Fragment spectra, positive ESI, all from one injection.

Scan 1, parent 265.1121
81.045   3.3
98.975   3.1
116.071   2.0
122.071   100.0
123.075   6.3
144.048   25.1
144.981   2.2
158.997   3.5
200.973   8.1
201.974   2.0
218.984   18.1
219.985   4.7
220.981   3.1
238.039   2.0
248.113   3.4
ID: The ion is C12H17N4OS+. Class: Diazines. (p = 1.00). RT 0.3 min.
Peaks: 144.048 C6H10NOS+ | 122.071 C6H8N3+

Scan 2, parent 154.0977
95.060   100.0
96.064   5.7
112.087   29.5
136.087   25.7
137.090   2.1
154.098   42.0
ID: The ion is C7H12N3O+. (p = 1.00). RT 0.3 min.
Peaks: 154.098 C7H12N3O+ precursor | 136.087 C7H10N3+ | 112.087 C5H10N3+ | 95.060 C5H7N2+

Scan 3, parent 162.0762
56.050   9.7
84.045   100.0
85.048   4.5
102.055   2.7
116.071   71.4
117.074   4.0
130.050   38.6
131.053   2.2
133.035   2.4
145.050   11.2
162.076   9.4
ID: C6H11NO4, seen as [M+H]+. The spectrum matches Glutamic acid gamma methyl ester, C(=O)(O)C(N)CCC(=O)OC (MSI level 2). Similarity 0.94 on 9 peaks. RT 0.3 min.
Peaks: 162.076 C6H12NO4+ precursor | 145.050 C6H9O4+ | 130.050 C5H8NO3+ | 116.071 C5H10NO2+ | 102.055 C4H8NO2+ (*CCC(N)C(=O)O) | 84.045 C4H6NO+ | 56.050 C3H6N+

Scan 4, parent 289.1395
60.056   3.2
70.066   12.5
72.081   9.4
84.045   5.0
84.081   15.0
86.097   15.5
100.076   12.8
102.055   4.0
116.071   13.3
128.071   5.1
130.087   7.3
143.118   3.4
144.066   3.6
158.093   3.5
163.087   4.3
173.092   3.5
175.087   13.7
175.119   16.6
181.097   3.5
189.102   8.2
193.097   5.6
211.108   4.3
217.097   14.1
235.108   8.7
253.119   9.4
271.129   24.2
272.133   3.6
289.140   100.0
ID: Ion C12H21N2O6+, likely [M+H]+ of C12H20N2O6; structure open. (p = 0.96). RT 0.3 min.
Peaks: 289.140 C12H21N2O6+ precursor | 271.129 C12H19N2O5+ | 253.119 C12H17N2O4+ | 235.108 C12H15N2O3+ | 217.097 C12H13N2O2+ | 211.108 C10H15N2O3+ | 193.097 C10H13N2O2+ | 189.102 C11H13N2O+ | 181.097 C9H13N2O2+ | 175.087 C10H11N2O+ | 173.092 C7H13N2O3+ | 163.087 C9H11N2O+ | 144.066 C6H10NO3+ | 143.118 C7H15N2O+ | 130.087 C6H12NO2+ | 128.071 C6H10NO2+ | 116.071 C5H10NO2+ | 102.055 C4H8NO2+ | 100.076 C5H10NO+ | 86.097 C5H12N+ | 84.081 C5H10N+ | 84.045 C4H6NO+ | 72.081 C4H10N+ | 70.066 C4H8N+
Possible structures for C12H20N2O6 [M+H]+ (probability): 4-[6-(2,3,4-trihydroxybutyl)pyrazin-2-yl]butane-1,2,3-triol, OCC(O)C(O)Cc1cncc(CC(O)C(O)CO)n1: 0.09 | 4-[5-(2,3,4-trihydroxybutyl)pyrazin-2-yl]butane-1,2,3-triol, OCC(O)C(O)Cc1cnc(CC(O)C(O)CO)cn1 (in silico): 0.08 | 1-[5-(3,4-dihydroxybutyl)pyrazin-2-yl]butane-1,2,3,4-tetrol, OCC(O)CCc1cnc(C(O)C(O)C(O)CO)cn1: 0.04 | not listed: 0.79

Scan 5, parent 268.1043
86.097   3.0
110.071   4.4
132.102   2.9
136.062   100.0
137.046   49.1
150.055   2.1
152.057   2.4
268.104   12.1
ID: C10H13N5O4, seen as [M+H]+; assigned to Adenosine, Nc1ncnc2c1ncn2C1OC(CO)C(O)C1O. (p = 0.91). RT 0.3 min.
Peaks: 268.104 C10H14N5O4+ precursor | 137.046 C5H5N4O+ | 136.062 C5H6N5+ protonated adenine | 110.071 C5H8N3+
Possible structures for C10H13N5O4 [M+H]+ (probability): Adenosine, Nc1ncnc2c1ncn2C1OC(CO)C(O)C1O: 0.91 | not listed: 0.09

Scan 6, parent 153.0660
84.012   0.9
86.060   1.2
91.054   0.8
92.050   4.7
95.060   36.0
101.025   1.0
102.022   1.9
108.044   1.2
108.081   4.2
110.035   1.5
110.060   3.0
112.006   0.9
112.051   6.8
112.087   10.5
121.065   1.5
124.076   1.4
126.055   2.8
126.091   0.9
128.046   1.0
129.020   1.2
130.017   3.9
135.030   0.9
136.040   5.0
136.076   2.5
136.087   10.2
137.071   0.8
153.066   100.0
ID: Ion C7H9N2O2+, likely [M+H]+ of C7H8N2O2; structure open. (p = 0.92). RT 0.4 min.
Peaks: 153.066 C7H9N2O2+ precursor | 136.040 C7H6NO2+ | 126.055 C6H8NO2+ | 110.060 C6H8NO+ | 95.060 C5H7N2+ | 92.050 C6H6N+
Possible structures for C7H8N2O2 [M+H]+ (probability): N1-Methyl-2-pyridone-5-carboxamide, Cn1cc(C(N)=O)ccc1=O: 0.35 | not listed: 0.65

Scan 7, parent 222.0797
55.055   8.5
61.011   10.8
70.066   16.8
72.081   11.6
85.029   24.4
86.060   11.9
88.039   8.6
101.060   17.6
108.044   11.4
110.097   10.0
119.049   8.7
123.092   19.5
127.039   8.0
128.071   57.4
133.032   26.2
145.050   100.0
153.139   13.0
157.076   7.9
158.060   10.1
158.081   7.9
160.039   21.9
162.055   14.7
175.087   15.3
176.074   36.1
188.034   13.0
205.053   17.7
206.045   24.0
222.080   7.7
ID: Ion C8H16NO4S+, likely [M+H]+ of C8H15NO4S; structure open. Class: Carboxylic acids and derivatives. (p = 0.97). RT 0.4 min.
Peaks: 222.080 C8H16NO4S+ precursor | 205.053 C8H13O4S+ | 176.074 C7H14NO2S+ | 158.081 C7H12NO3+ | 145.050 C6H9O4+ | 133.032 C5H9O2S+ | 128.071 C6H10NO2+ | 127.039 C6H7O3+ | 119.049 C8H7O+ | 110.097 C7H12N+ | 108.044 C6H6NO+ | 101.060 C5H9O2+ | 88.039 C3H6NO2+ | 86.060 C4H8NO+ | 85.029 C4H5O2+ | 72.081 C4H10N+ | 70.066 C4H8N+ | 61.011 C2H5S+ | 55.055 C4H7+

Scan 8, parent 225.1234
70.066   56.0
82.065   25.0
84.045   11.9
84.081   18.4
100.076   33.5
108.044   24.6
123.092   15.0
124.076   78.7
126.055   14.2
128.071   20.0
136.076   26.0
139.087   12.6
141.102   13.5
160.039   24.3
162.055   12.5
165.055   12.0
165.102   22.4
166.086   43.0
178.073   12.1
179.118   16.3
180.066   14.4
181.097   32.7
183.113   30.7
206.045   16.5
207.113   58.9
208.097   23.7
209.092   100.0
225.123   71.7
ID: Ion C11H17N2O3+, likely [M+H]+ of C11H16N2O3; structure open. (p = 0.83). RT 0.4 min.
Peaks: 225.123 C11H17N2O3+ precursor | 209.092 C10H13N2O3+ | 208.097 C11H14NO3+ | 207.113 C11H15N2O2+ | 183.113 C9H15N2O2+ | 181.097 C9H13N2O2+ | 180.066 C9H10NO3+ | 179.118 C10H15N2O+ | 166.086 C9H12NO2+ | 165.102 C9H13N2O+ | 165.055 C9H9O3+ | 162.055 C9H8NO2+ | 141.102 C7H13N2O+ | 139.087 C7H11N2O+ | 136.076 C8H10NO+ | 128.071 C6H10NO2+ | 126.055 C6H8NO2+ | 124.076 C7H10NO+ | 123.092 C7H11N2+ | 108.044 C6H6NO+ | 100.076 C5H10NO+ | 84.081 C5H10N+ | 84.045 C4H6NO+ | 82.065 C5H8N+ | 70.066 C4H8N+

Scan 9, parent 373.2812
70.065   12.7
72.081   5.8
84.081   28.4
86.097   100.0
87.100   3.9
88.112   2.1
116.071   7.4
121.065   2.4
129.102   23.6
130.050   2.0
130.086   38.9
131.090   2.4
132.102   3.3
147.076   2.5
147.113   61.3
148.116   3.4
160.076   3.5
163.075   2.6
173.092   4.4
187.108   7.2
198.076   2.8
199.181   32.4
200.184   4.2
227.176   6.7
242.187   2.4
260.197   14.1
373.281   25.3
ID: Level 2: isoleucylisoleucyllysine | C18H36N4O4 | [M+H]+ | CCC(C)C(N)C(=O)NC(C(=O)NC(CCCCN)C(=O)O)C(C)CC Stereochemistry is not determined. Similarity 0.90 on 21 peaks. RT 0.4 min.
Peaks: 373.281 C18H37N4O4+ precursor | 260.197 C12H26N3O3+ | 242.187 C12H24N3O2+ | 227.176 C12H23N2O2+ | 199.181 C11H23N2O+ | 147.113 C6H15N2O2+ | 130.086 C6H12NO2+ | 130.050 C5H8NO3+ | 129.102 C6H13N2O+ | 116.071 C5H10NO2+ | 86.097 C5H12N+ | 84.081 C5H10N+ | 72.081 C4H10N+ | 70.065 C4H8N+

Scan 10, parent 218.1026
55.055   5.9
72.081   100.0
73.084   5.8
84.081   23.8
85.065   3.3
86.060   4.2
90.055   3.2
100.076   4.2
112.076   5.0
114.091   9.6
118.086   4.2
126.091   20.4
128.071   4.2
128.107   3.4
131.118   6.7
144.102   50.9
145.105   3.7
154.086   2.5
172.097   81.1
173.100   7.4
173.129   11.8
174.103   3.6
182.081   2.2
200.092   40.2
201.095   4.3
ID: Ion C9H16NO5+, likely [M+H]+ of C9H15NO5; structure open. Class: Carboxylic acids and derivatives. (p = 0.99). RT 0.4 min.
Peaks: 200.092 C9H14NO4+ | 172.097 C8H14NO3+ | 144.102 C7H14NO2+ | 128.071 C6H10NO2+ | 126.091 C7H12NO+ | 118.086 C5H12NO2+ | 114.091 C6H12NO+ | 112.076 C6H10NO+ | 100.076 C5H10NO+ | 86.060 C4H8NO+ | 84.081 C5H10N+ | 72.081 C4H10N+ | 55.055 C4H7+
Possible structures for C9H15NO5 [M+H]+ (probability): 2-(3-carboxypropanoylamino)-3-methylbutanoic acid, CC(C)C(NC(=O)CCC(=O)O)C(=O)O: 0.19 | 2-(2-carboxypropanoylamino)-3-methylbutanoic acid, CC(C(=O)O)C(=O)NC(C(=O)O)C(C)C: 0.07 | not listed: 0.74

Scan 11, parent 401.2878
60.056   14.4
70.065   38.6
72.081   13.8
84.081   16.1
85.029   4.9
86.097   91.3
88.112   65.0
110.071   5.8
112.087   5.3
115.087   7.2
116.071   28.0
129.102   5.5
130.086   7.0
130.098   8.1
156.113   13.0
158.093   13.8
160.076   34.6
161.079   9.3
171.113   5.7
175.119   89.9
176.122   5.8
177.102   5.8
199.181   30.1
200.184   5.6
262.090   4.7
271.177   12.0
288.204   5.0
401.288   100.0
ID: Formula C18H36N6O4, ion [M+H]+. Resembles leucylisoleucylarginine (CCC(C)C(NC(=O)C(N)CC(C)C)C(=O)NC(CCCN=C(N)N)C(=O)O) but not peak for peak; possibly an isomer. Could also be leucylleucylarginine (CC(C)CC(N)C(=O)NC(CC(C)C)C(=O)NC(CCCN=C(N)N)C(=O)O). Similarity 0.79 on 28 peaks. RT 0.5 min.
Peaks: 401.288 C18H37N6O4+ precursor | 288.204 C12H26N5O3+ | 271.177 C12H23N4O3+ | 199.181 C11H23N2O+ | 175.119 C6H15N4O2+ | 158.093 C6H12N3O2+ | 156.113 C7H14N3O+ | 130.098 C5H12N3O+ | 130.086 C6H12NO2+ | 129.102 C6H13N2O+ | 116.071 C5H10NO2+ | 115.087 C5H11N2O+ | 112.087 C5H10N3+ | 110.071 C5H8N3+ | 86.097 C5H12N+ | 84.081 C5H10N+ | 72.081 C4H10N+ | 70.065 C4H8N+

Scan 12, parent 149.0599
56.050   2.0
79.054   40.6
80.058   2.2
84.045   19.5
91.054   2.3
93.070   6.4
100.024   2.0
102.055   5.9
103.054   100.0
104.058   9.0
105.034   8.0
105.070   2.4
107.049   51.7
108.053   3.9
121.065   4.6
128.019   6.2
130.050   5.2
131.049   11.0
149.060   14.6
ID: The ion is C9H9O2+. (p = 1.00). RT 0.5 min.
Peaks: 149.060 C9H9O2+ precursor | 131.049 C9H7O+ | 121.065 C8H9O+ | 107.049 C7H7O+ | 105.034 C7H5O+ | 103.054 C8H7+ | 93.070 C7H9+ | 79.054 C6H7+

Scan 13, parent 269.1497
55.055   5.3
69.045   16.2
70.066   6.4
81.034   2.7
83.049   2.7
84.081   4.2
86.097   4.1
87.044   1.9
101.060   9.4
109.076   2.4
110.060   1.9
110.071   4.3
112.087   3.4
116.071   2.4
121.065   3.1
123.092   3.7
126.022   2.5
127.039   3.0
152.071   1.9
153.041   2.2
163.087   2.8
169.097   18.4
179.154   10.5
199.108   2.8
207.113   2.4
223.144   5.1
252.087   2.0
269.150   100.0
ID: Ion C13H21N2O4+, likely [M+H]+ of C13H20N2O4; structure open. (p = 0.82). RT 0.6 min.
Peaks: 269.150 C13H21N2O4+ precursor | 223.144 C12H19N2O2+ | 207.113 C11H15N2O2+ | 199.108 C9H15N2O3+ | 179.154 C11H19N2+ | 169.097 C8H13N2O2+ | 163.087 C9H11N2O+ | 152.071 C8H10NO2+ | 127.039 C6H7O3+ | 123.092 C7H11N2+ | 121.065 C8H9O+ | 116.071 C5H10NO2+ | 110.060 C6H8NO+ | 109.076 C6H9N2+ | 101.060 C5H9O2+ | 87.044 C4H7O2+ | 86.097 C5H12N+ | 84.081 C5H10N+ | 83.049 C5H7O+ | 81.034 C5H5O+ | 70.066 C4H8N+ | 69.045 C3H5N2+ | 55.055 C4H7+
Possible structures for C13H20N2O4 [M+H]+ (probability): CC(C)C(C(=O)O)n1cc[n+](C(C(=O)[O-])C(C)C)c1: 0.18 | not listed: 0.82

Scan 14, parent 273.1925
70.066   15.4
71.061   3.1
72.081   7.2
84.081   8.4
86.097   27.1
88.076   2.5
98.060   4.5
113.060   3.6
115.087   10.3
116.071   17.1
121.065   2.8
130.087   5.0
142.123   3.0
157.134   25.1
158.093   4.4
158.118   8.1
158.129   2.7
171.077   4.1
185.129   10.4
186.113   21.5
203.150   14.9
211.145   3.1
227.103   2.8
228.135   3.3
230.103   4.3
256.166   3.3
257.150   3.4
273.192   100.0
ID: Ion C12H25N4O3+, likely [M+H]+ of C12H24N4O3; structure open. Class: Carboxylic acids and derivatives. (p = 0.74). RT 0.6 min.
Peaks: 273.192 C12H25N4O3+ precursor | 256.166 C12H22N3O3+ | 228.135 C10H18N3O3+ | 211.145 C11H19N2O2+ | 203.150 C8H19N4O2+ | 186.113 C9H16NO3+ | 185.129 C9H17N2O2+ | 171.077 C7H11N2O3+ | 158.129 C7H16N3O+ | 158.118 C8H16NO2+ | 158.093 C6H12N3O2+ | 157.134 C8H17N2O+ | 142.123 C8H16NO+ | 130.087 C6H12NO2+ | 121.065 C8H9O+ | 116.071 C5H10NO2+ | 115.087 C5H11N2O+ | 113.060 C6H9O2+ | 98.060 C5H8NO+ | 88.076 C4H10NO+ | 86.097 C5H12N+ | 84.081 C5H10N+ | 72.081 C4H10N+ | 71.061 C3H7N2+ | 70.066 C4H8N+
Possible structures for C12H24N4O3 [M+H]+ (probability): CCCC(=O)NC(CCCNC(=N)N(C)C)C(=O)O (in silico): 0.06 | CCCC(=O)NC(CCCNC(=NC)NC)C(=O)O: 0.05 | not listed: 0.89

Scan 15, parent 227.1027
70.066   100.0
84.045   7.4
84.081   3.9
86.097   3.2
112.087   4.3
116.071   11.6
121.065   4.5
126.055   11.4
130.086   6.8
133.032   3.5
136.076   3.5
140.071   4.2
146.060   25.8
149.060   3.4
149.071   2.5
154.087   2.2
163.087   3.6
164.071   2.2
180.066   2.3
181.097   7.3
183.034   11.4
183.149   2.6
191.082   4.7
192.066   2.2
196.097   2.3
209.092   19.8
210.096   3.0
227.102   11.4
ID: Ion C10H15N2O4+, likely [M+H]+ of C10H14N2O4; structure open. (p = 0.85). RT 0.6 min.
Peaks: 227.102 C10H15N2O4+ precursor | 209.092 C10H13N2O3+ | 191.082 C10H11N2O2+ | 181.097 C9H13N2O2+ | 146.060 C9H8NO+ | 140.071 C7H10NO2+ | 130.086 C6H12NO2+ | 126.055 C6H8NO2+ | 121.065 C8H9O+ | 116.071 C5H10NO2+ | 84.045 C4H6NO+ | 70.066 C4H8N+
Possible structures for C10H14N2O4 [M+H]+ (probability): PyroGlu-Pro, O=C1CCC(C(=O)N2CCCC2C(=O)O)N1: 0.07 | Cyclo(Pro-Glu), O=C(O)CCC1NC(=O)C2CCCN2C1=O: 0.04 | not listed: 0.89

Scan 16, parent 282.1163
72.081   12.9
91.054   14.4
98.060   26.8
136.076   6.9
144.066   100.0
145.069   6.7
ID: Formula only (level 4): C14H19NO3S, [M+H]+. RT 0.6 min.
Peaks: 144.066 C6H10NO3+ | 136.076 C8H10NO+ | 98.060 C5H8NO+ | 91.054 C7H7+ | 72.081 C4H10N+

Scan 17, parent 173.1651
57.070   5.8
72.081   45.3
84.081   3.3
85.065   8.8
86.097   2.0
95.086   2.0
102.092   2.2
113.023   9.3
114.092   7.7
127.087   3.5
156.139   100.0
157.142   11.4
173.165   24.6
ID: Ion C9H21N2O+, likely [M+H]+ of C9H20N2O; structure open. (p = 0.98). RT 0.6 min.
Peaks: 173.165 C9H21N2O+ precursor | 156.139 C9H18NO+ | 114.092 C6H12NO+ | 85.065 C5H9O+ | 72.081 C4H10N+ | 57.070 C4H9+

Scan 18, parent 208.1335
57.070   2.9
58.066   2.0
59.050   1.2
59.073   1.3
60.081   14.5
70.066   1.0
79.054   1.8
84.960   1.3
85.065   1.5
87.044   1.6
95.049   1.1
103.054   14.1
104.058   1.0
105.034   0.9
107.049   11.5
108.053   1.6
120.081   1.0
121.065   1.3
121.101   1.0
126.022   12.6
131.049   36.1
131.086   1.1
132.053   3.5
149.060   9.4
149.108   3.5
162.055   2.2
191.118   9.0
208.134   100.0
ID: The ion is C12H18NO2+. (p = 1.00). RT 0.7 min.
Peaks: 208.134 C12H18NO2+ precursor | 149.060 C9H9O2+ | 131.049 C9H7O+ | 107.049 C7H7O+ | 103.054 C8H7+ | 87.044 C4H7O2+ | 85.065 C5H9O+ | 79.054 C6H7+ | 60.081 C3H10N+ | 58.066 C3H8N+ | 57.070 C4H9+

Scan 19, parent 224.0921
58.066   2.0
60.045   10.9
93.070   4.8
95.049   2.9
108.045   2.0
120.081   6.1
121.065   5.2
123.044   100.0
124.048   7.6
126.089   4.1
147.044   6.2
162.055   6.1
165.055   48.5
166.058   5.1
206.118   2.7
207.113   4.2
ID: Ion C11H14NO4+, likely [M+H]+ of C11H13NO4; structure open. (p = 0.99). RT 0.7 min.
Peaks: 165.055 C9H9O3+ | 162.055 C9H8NO2+ | 147.044 C9H7O2+ | 123.044 C7H7O2+ | 121.065 C8H9O+ | 120.081 C8H10N+ | 93.070 C7H9+ | 60.045 C2H6NO+
Possible structures for C11H13NO4 [M+H]+ (probability): 3-acetamido-3-(4-hydroxyphenyl)propanoic acid, CC(=O)NC(CC(=O)O)c1ccc(O)cc1 (in silico): 0.12 | not listed: 0.88

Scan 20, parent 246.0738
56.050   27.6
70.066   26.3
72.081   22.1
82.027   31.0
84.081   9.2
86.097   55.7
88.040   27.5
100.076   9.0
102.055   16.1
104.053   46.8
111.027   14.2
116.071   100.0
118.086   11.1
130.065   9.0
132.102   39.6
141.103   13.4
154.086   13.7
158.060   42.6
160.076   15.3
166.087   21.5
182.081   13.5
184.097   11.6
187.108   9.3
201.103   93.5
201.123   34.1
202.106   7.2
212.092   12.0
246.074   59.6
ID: Ion C11H13NNaO4+, likely [M+Na]+ of C11H13NO4; structure open. This ion alone may not settle the call. (p = 0.91). RT 0.7 min.
Peaks: 246.074 C11H13NNaO4+ precursor | 182.081 C9H12NO3+ | 166.087 C9H12NO2+ | 160.076 C10H10NO+ | 158.060 C10H8NO+ | 154.086 C8H12NO2+ | 130.065 C9H8N+ | 116.071 C5H10NO2+ | 102.055 C4H8NO2+ | 100.076 C5H10NO+ | 88.040 C3H6NO2+ | 84.081 C5H10N+ | 82.027 C2H5NNaO+ | 72.081 C4H10N+ | 70.066 C4H8N+ | 56.050 C3H6N+

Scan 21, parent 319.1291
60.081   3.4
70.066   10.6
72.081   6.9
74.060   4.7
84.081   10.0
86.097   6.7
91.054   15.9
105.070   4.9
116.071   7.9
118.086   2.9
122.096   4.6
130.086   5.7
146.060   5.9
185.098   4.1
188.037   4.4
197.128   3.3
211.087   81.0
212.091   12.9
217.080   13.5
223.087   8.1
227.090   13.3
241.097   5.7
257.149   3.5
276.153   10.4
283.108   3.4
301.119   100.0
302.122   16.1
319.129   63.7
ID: Ion C16H19N2O5+, likely [M+H]+ of C16H18N2O5; structure open. (p = 0.77). RT 0.7 min.
Peaks: 319.129 C16H19N2O5+ precursor | 301.119 C16H17N2O4+ | 241.097 C14H13N2O2+ | 223.087 C14H11N2O+ | 211.087 C13H11N2O+ | 146.060 C9H8NO+ | 130.086 C6H12NO2+ | 122.096 C8H12N+ | 116.071 C5H10NO2+ | 105.070 C8H9+ | 91.054 C7H7+ | 86.097 C5H12N+ | 84.081 C5H10N+ | 74.060 C3H8NO+ | 72.081 C4H10N+ | 70.066 C4H8N+
Possible structures for C16H18N2O5 [M+H]+ (probability): 1-(9H-pyrido[3,4-b]indol-1-yl)pentane-1,2,3,4,5-pentol, OCC(O)C(O)C(O)C(O)c1nccc2c1[nH]c1ccccc12 (in silico): 0.11 | OCc1cc2c([nH]c3ccccc32)c(C(O)C(O)C(O)CO)n1: 0.06 | 1-(1H-perimidin-2-yl)pentane-1,2,3,4,5-pentol, OCC(O)C(O)C(O)C(O)C1=Nc2cccc3cccc(c23)N1: 0.04 | not listed: 0.79

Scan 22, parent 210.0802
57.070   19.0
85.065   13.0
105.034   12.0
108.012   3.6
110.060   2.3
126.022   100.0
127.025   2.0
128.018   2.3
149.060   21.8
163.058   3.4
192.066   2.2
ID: Ion C7H16NO4S+, likely [M+H]+ of C7H15NO4S; structure open. Class: Fatty Acyls. (p = 0.97). RT 0.7 min.
Peaks: 126.022 C2H8NO3S+ | 105.034 C7H5O+ | 85.065 C5H9O+ | 57.070 C4H9+

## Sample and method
Sample origin: Mus musculus
Acquired on: Q Exactive
Method: C18 positive mode DDA Q Exactive
Material: feces
Study: Maternal Infant Mouse Antibiotics
